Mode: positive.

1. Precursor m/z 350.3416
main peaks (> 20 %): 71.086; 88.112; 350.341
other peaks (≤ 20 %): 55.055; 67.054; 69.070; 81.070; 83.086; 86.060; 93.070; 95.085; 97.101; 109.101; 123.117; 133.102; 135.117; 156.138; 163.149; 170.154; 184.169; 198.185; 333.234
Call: *NCCCCC with * = one 18:2 acyl chain, C23H43NO, [M+H]+ (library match). The chain is known only by its carbons and double bonds. Elutes at 8.7 min.
Peaks:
350.341 C23H44NO+ (precursor)
198.185 C12H24NO+
184.169 C11H22NO+
170.154 C10H20NO+
156.138 C9H18NO+
135.117 C10H15+
133.102 C10H13+
123.117 C9H15+
109.101 C8H13+
97.101 C7H13+
95.085 C7H11+
93.070 C7H9+
88.112 C5H14N+
86.060 C4H8NO+
83.086 C6H11+
81.070 C6H9+
71.086 C5H11+
69.070 C5H9+
67.054 C5H7+
55.055 C4H7+

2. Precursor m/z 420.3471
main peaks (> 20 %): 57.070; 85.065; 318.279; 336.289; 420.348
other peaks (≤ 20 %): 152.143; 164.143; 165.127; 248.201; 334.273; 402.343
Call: Ion C26H46NO3+, likely [M+H]+ of C26H45NO3; structure open. (p = 0.90). Elutes at 8.4 min.
Peaks:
420.348 C26H46NO3+ (precursor)
336.289 C21H38NO2+
318.279 C21H36NO+
248.201 C16H26NO+
165.127 C11H17O+
164.143 C11H18N+
152.143 C10H18N+
85.065 C5H9O+
57.070 C4H9+

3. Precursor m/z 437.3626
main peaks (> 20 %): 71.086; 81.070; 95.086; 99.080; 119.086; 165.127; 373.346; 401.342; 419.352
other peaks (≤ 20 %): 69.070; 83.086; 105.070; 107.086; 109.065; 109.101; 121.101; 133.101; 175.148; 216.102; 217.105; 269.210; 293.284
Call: Ion formula C27H49O4+; adduct and structure open. (p = 0.99). Elutes at 8.5 min.
Peaks:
419.352 C27H47O3+
401.342 C27H45O2+
373.346 C26H45O+
293.284 C20H37O+
269.210 C16H29O3+
175.148 C13H19+
165.127 C11H17O+
133.101 C10H13+
121.101 C9H13+
119.086 C9H11+
109.101 C8H13+
109.065 C7H9O+
107.086 C8H11+
105.070 C8H9+
99.080 C6H11O+
95.086 C7H11+
83.086 C6H11+
81.070 C6H9+
71.086 C5H11+
69.070 C5H9+

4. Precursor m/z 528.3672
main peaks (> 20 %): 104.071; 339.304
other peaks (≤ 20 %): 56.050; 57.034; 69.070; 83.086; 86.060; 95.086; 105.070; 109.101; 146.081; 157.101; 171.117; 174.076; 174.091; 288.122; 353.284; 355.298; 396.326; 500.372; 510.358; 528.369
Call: Ion formula C32H50NO5+; adduct and structure open. (p = 0.91). Elutes at 8.5 min.
Peaks:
528.369 C32H50NO5+ (precursor)
510.358 C32H48NO4+
500.372 C31H50NO4+
396.326 C27H42NO+
355.298 C25H39O+
353.284 C25H37O+
339.304 C25H39+
288.122 C16H18NO4+
174.091 C11H12NO+
174.076 C7H12NO4+
171.117 C13H15+
105.070 C8H9+
104.071 C4H10NO2+
56.050 C3H6N+

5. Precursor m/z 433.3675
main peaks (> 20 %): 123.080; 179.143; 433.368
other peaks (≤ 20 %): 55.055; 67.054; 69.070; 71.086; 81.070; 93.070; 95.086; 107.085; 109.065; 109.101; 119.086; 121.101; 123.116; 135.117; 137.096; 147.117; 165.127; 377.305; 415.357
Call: Best ion formula, uncertain: C28H49O3+. (p = 0.69). Elutes at 8.8 min.
Peaks:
433.368 C28H49O3+ (precursor)
415.357 C28H47O2+
377.305 C24H41O3+
179.143 C12H19O+
165.127 C11H17O+
147.117 C11H15+
137.096 C9H13O+
135.117 C10H15+
123.116 C9H15+
123.080 C8H11O+
121.101 C9H13+
119.086 C9H11+
109.101 C8H13+
109.065 C7H9O+
107.085 C8H11+
95.086 C7H11+
93.070 C7H9+
81.070 C6H9+
71.086 C5H11+
69.070 C5H9+
67.054 C5H7+
55.055 C4H7+

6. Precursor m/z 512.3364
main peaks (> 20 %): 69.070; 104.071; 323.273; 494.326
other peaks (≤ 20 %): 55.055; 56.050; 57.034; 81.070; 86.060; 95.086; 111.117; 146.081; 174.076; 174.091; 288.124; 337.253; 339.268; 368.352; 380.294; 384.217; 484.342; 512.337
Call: Ion formula C31H46NO5+; adduct and structure open. (p = 0.96). Elutes at 8.0 min.
Peaks:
512.337 C31H46NO5+ (precursor)
494.326 C31H44NO4+
484.342 C30H46NO4+
384.217 C23H30NO4+
380.294 C26H38NO+
339.268 C24H35O+
323.273 C24H35+
288.124 C16H18NO4+
174.091 C11H12NO+
174.076 C7H12NO4+
111.117 C8H15+
104.071 C4H10NO2+
81.070 C6H9+
69.070 C5H9+
57.034 C3H5O+
56.050 C3H6N+

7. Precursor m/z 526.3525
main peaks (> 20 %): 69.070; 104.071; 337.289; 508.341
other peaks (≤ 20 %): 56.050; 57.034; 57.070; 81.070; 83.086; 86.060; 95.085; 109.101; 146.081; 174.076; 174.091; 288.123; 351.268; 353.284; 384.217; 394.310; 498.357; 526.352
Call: Best ion formula, uncertain: C32H48NO5+. (p = 0.70). Elutes at 8.3 min.
Peaks:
526.352 C32H48NO5+ (precursor)
508.341 C32H46NO4+
498.357 C31H48NO4+
394.310 C27H40NO+
384.217 C23H30NO4+
353.284 C25H37O+
351.268 C25H35O+
337.289 C25H37+
288.123 C16H18NO4+
174.091 C11H12NO+
174.076 C7H12NO4+
104.071 C4H10NO2+
83.086 C6H11+
81.070 C6H9+
69.070 C5H9+
57.034 C3H5O+
56.050 C3H6N+

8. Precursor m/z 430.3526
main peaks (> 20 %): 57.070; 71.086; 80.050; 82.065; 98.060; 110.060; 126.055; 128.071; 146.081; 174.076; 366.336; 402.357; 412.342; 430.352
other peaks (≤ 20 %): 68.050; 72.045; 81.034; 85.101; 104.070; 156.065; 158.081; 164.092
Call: Ion C24H48NO5+, likely [M+H]+ of C24H47NO5; structure open. (p = 0.91). Elutes at 8.0 min.
Peaks:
430.352 C24H48NO5+ (precursor)
412.342 C24H46NO4+
402.357 C23H48NO4+
366.336 C23H44NO2+
174.076 C7H12NO4+
164.092 C6H14NO4+
158.081 C7H12NO3+
156.065 C7H10NO3+
146.081 C6H12NO3+
128.071 C6H10NO2+
126.055 C6H8NO2+
110.060 C6H8NO+
104.070 C4H10NO2+
98.060 C5H8NO+
85.101 C6H13+
82.065 C5H8N+
81.034 C5H5O+
80.050 C5H6N+
72.045 C3H6NO+
71.086 C5H11+
68.050 C4H6N+
57.070 C4H9+

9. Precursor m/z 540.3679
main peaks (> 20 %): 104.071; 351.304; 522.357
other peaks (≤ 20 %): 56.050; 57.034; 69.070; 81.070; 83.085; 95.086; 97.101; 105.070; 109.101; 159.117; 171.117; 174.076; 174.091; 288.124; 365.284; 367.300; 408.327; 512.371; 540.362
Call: Ion formula C33H50NO5+; adduct and structure open. (p = 0.90). Elutes at 8.4 min.
Peaks:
522.357 C33H48NO4+
512.371 C32H50NO4+
408.327 C28H42NO+
367.300 C26H39O+
351.304 C26H39+
174.091 C11H12NO+
174.076 C7H12NO4+
104.071 C4H10NO2+
81.070 C6H9+
69.070 C5H9+
57.034 C3H5O+
56.050 C3H6N+

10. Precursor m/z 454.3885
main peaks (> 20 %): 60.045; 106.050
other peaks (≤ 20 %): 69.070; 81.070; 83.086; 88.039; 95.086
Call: Ion formula C27H52NO4+; adduct and structure open. (p = 1.00). Elutes at 8.1 min.
Peaks:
106.050 C3H8NO3+
88.039 C3H6NO2+
60.045 C2H6NO+

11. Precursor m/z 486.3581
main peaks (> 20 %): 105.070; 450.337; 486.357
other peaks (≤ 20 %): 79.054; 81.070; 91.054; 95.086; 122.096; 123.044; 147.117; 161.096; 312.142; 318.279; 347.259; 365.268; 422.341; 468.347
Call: Ion formula C30H48NO4+; adduct and structure open. (p = 0.96). Elutes at 8.1 min.
Peaks:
486.357 C30H48NO4+ (precursor)
468.347 C30H46NO3+
450.337 C30H44NO2+
422.341 C29H44NO+
365.268 C22H37O4+
347.259 C22H35O3+
318.279 C21H36NO+
123.044 C7H7O2+
122.096 C8H12N+
105.070 C8H9+
95.086 C7H11+

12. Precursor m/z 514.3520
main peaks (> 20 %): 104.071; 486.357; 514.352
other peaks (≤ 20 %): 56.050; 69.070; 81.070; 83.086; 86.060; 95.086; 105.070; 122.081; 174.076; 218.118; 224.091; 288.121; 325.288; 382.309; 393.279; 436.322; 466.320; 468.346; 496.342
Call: Best ion formula, uncertain: C31H48NO5+. (p = 0.59). Elutes at 8.3 min.
Peaks:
514.352 C31H48NO5+ (precursor)
496.342 C31H46NO4+
486.357 C30H48NO4+
468.346 C30H46NO3+
436.322 C29H42NO2+
393.279 C27H37O2+
382.309 C26H40NO+
325.288 C24H37+
218.118 C13H16NO2+
174.076 C7H12NO4+
122.081 C4H12NO3+
105.070 C8H9+
104.071 C4H10NO2+
95.086 C7H11+
81.070 C6H9+
69.070 C5H9+
56.050 C3H6N+

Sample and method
Source given for the study: environmental samples
Mass spectrometer: Q Exactive
Preparation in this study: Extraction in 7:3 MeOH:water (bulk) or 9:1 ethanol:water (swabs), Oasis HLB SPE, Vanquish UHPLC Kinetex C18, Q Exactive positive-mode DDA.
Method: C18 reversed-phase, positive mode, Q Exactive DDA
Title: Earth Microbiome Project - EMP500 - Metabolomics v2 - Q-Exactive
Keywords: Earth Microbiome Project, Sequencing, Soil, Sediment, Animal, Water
